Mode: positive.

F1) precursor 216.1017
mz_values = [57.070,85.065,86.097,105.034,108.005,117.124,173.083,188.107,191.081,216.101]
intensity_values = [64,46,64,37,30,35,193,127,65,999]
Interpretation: Composition C13H14NO2+; not identified further. Retention 185 s.

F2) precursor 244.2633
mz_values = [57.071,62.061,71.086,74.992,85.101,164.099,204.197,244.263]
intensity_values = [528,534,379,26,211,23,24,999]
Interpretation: C15H34NO+; most likely C15H33NO as [M+H]+. No structure assigned. Retention 231 s.
Possible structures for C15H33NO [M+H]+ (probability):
2-(tridecan-2-ylamino)ethanol, CCCCCCCCCCCC(C)NCCO 0.16
not listed 0.84

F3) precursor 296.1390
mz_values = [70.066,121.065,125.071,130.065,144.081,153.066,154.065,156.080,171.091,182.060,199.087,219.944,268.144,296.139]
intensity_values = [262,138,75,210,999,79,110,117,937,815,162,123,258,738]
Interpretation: Assigned ions: 182.060 C12H8NO+, 171.091 C11H11N2+, 144.081 C10H10N+. C17H18N3O2+; most likely C17H17N3O2 as [M+H]+. No structure assigned. Retention 185 s.
Possible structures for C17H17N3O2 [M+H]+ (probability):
O=C1C2Cc3c([nH]c4ccccc34)CN2C(=O)C2CCCN12 0.48
Cc1[nH]c2ccccc2c1C=C1NC(=O)C2CCCN2C1=O 0.05
O=C1C2Cc3c([nH]c4ccccc34)CN2C(=O)CN1C1CC1 0.04
not listed 0.43

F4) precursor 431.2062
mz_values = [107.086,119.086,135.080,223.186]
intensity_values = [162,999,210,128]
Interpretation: Fragment formulas: 135.080 C9H11O+, 119.086 C9H11+, 107.086 C8H11+. Composition C24H31O7+; not identified further. Retention 225 s.

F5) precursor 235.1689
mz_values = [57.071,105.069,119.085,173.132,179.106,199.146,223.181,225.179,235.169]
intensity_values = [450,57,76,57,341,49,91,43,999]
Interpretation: C15H23O2+; most likely C15H22O2 as [M+H]+. No structure assigned. Retention 246 s.
Possible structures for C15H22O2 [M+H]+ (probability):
3,5-Ditert-butyl-4-hydroxybenzaldehyde, CC(C)(C)c1cc(C=O)cc(C(C)(C)C)c1O 0.35
not listed 0.65

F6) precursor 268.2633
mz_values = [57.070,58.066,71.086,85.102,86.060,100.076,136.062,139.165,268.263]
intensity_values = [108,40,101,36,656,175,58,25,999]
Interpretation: Peaks explained: 100.076 C5H10NO+, 86.060 C4H8NO+, 71.086 C5H11+, 57.070 C4H9+. Composition C17H34NO+; not identified further. Retention 244 s.

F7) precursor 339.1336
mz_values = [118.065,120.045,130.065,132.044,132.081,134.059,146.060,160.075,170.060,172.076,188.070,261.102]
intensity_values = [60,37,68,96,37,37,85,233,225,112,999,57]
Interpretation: Peaks explained: 188.070 C11H10NO2+, 172.076 C11H10NO+, 170.060 C11H8NO+, 160.075 C10H10NO+, 146.060 C9H8NO+, 132.044 C8H6NO+. C19H19N2O4+; most likely C19H18N2O4 as [M+H]+. No structure assigned. Retention 170 s.

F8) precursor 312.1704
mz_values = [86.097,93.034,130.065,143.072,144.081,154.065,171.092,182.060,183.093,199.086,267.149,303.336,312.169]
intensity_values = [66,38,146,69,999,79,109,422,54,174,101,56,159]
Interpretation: Fragments: 182.060 C12H8NO+, 144.081 C10H10N+. Composition C18H22N3O2+; not identified further. Retention 225 s.

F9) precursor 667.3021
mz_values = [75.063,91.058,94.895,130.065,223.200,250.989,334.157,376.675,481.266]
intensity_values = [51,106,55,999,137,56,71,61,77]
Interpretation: Not annotated. Retention 191 s.

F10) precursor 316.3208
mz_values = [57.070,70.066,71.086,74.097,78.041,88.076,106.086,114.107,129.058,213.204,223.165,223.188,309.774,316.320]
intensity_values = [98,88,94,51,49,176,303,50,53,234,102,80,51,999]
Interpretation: Composition C19H42NO2+; not identified further. Retention 210 s.
Possible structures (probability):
Methyl stearate, CCCCCCCCCCCCCCCCCC(=O)OC as [M+NH4]+ 0.28
FA 19:0, CCCCCCCCCCCCCCCCCCC(=O)O as [M+NH4]+ 0.15
2-[2-hydroxyethyl(pentadecyl)amino]ethanol, CCCCCCCCCCCCCCCN(CCO)CCO as [M+H]+ 0.04
not listed 0.53

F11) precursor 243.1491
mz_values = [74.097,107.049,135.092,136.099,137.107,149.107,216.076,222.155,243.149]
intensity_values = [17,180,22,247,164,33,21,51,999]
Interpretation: Assigned ions: 149.107 C9H13N2+, 137.107 C8H13N2+, 135.092 C8H11N2+, 107.049 C7H7O+, 74.097 C4H12N+. C15H19N2O+; most likely C15H18N2O as [M+H]+. No structure assigned. Retention 206 s.

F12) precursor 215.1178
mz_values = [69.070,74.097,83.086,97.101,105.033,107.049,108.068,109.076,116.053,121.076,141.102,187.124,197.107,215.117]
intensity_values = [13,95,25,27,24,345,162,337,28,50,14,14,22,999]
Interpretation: Peaks explained: 121.076 C7H9N2+, 109.076 C6H9N2+, 107.049 C7H7O+, 83.086 C6H11+. C13H15N2O+; most likely C13H14N2O as [M+H]+. No structure assigned. Retention 163 s.
Possible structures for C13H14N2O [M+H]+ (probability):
2-[(4-aminoanilino)methyl]phenol, Nc1ccc(NCc2ccccc2O)cc1 0.24
not listed 0.76

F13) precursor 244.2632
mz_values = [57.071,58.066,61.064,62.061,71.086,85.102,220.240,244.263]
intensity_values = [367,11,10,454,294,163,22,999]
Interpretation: C15H34NO+; most likely C15H33NO as [M+H]+. No structure assigned. Retention 236 s.
Possible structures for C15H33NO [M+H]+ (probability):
2-(tridecan-2-ylamino)ethanol, CCCCCCCCCCCC(C)NCCO 0.16
not listed 0.84

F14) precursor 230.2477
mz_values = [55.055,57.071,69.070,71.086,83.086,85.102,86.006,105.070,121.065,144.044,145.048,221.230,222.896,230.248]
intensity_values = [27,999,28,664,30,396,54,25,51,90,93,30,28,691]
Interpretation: Composition C14H32NO+; not identified further. Retention 241 s.

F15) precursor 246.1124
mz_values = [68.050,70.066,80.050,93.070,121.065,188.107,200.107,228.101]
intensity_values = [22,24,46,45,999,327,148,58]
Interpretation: Composition C14H16NO3+; not identified further. Retention 183 s.

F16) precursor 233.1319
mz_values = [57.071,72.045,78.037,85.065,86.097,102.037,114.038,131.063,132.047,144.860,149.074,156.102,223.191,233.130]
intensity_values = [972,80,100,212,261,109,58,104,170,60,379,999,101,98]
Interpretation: C10H21N2O2S+; most likely C10H20N2O2S as [M+H]+. No structure assigned. Likely class: Carboxylic acids and derivatives. Retention 182 s.
Possible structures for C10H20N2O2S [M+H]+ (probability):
CCC(C)C(=O)NCCC(=O)NCCS (in silico) 0.15
not listed 0.85

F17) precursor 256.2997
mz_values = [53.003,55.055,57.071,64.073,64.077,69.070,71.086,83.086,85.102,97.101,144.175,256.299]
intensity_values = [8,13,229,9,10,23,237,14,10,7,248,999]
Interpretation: Composition C17H38N+; not identified further. Likely class: Organonitrogen compounds. Retention 244 s.

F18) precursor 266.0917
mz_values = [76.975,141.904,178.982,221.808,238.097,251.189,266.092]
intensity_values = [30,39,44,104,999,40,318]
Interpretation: No confident match or formula. Retention 175 s.

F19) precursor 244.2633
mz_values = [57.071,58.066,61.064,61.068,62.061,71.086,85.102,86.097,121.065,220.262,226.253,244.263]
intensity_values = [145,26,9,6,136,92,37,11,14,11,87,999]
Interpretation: Peaks explained: 71.086 C5H11+, 62.061 C2H8NO+, 57.071 C4H9+. C15H34NO+; most likely C15H33NO as [M+H]+. No structure assigned. Retention 246 s.
Possible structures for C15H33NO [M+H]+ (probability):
2-(tridecan-2-ylamino)ethanol, CCCCCCCCCCCC(C)NCCO 0.15
not listed 0.85

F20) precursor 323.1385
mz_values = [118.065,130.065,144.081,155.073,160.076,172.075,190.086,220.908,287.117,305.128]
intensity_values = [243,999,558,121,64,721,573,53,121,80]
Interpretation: C19H19N2O3+; most likely C19H18N2O3 as [M+H]+. No structure assigned. Likely class: Indoles and derivatives. Retention 186 s.

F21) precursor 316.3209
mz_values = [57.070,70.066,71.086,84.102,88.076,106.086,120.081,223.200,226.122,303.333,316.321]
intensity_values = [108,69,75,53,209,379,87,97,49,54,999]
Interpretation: Composition C19H42NO2+; not identified further. Retention 192 s.

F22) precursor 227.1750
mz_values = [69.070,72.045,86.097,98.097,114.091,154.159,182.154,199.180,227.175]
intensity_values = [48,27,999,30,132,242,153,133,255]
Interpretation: Composition C12H23N2O2+; not identified further. Likely class: Carboxylic acids and derivatives. Retention 164 s.

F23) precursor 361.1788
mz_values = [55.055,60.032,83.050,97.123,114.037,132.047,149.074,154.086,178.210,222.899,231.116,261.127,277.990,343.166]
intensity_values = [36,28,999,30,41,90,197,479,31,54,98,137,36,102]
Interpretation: C16H29N2O5S+; most likely C16H28N2O5S as [M+H]+. No structure assigned. Likely class: Fatty Acyls. Retention 180 s.
Possible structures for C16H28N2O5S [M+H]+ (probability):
CC(C)=CC(=O)SCCNC(=O)CCNC(=O)C(O)C(C)(C)CO 0.30
CCC=CC(=O)N(CCC(=O)NCCS)C(=O)C(O)C(C)(C)CO 0.04
CCC=CC(=O)SCCNC(=O)CCNC(=O)C(O)C(C)(C)CO (in silico) 0.03
not listed 0.63

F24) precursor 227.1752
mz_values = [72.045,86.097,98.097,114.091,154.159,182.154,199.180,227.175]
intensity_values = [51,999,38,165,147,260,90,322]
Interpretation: Composition C12H23N2O2+; not identified further. Likely class: Carboxylic acids and derivatives. Retention 169 s.

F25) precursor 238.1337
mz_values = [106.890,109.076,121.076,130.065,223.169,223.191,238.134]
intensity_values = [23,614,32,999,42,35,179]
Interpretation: Fragments: 130.065 C9H8N+, 109.076 C6H9N2+. C15H16N3+; most likely C15H15N3 as [M+H]+. No structure assigned. Likely class: Indoles and derivatives. Retention 227 s.

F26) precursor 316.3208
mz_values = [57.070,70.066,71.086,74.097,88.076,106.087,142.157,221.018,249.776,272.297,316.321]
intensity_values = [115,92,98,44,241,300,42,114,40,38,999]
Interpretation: Assigned ions: 71.086 C5H11+, 57.070 C4H9+. Composition C19H42NO2+; not identified further. Retention 203 s.

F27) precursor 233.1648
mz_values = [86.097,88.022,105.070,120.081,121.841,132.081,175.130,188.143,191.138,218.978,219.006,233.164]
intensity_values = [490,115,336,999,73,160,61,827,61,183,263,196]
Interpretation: Composition C14H21N2O+; not identified further. Likely class: Carboxylic acids and derivatives. Retention 168 s.

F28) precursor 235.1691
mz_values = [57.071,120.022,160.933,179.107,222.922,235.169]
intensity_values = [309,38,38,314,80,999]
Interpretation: C15H23O2+; most likely C15H22O2 as [M+H]+. No structure assigned. Retention 216 s.
Possible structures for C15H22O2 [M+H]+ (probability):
3,5-Ditert-butyl-4-hydroxybenzaldehyde, CC(C)(C)c1cc(C=O)cc(C(C)(C)C)c1O 0.36
3,5-Di-tert-butylsalicylaldehyde, CC(C)(C)c1cc(C=O)c(O)c(C(C)(C)C)c1 0.06
not listed 0.58

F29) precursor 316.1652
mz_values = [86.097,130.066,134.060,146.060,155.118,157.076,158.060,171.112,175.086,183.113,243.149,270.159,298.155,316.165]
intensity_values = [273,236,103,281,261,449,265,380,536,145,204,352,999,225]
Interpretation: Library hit: CC(C)CC1NC(=O)C2CC3(O)c4ccccc4NC3N2C1=O; C17H21N3O3; [M+H]+. Isomers are not excluded. Class: Indoles and derivatives. Retention 167 s.

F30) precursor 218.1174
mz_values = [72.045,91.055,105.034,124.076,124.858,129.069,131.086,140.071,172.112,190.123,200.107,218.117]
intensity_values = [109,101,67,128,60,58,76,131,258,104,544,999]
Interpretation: Main product ions: 200.107 C13H14NO+, 172.112 C12H14N+, 140.071 C7H10NO2+. C13H16NO2+; most likely C13H15NO2 as [M+H]+. No structure assigned. Retention 168 s.

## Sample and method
Source: Pseudomonas donghuensis
Instrument: Q Exactive HF
Study design: Non-targeted metabolomics compares Pseudomonas donghuensis SVBP6 wild type with a mutant strain, sampled at different growth phases, to find a fungistatic metabolite. Medium-only controls and blanks are included.
Sample metadata: strain: SVBP6
Study: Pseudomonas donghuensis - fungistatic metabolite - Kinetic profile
Keywords: Natural compounds, rhizobacteria, Membrane protein
Repository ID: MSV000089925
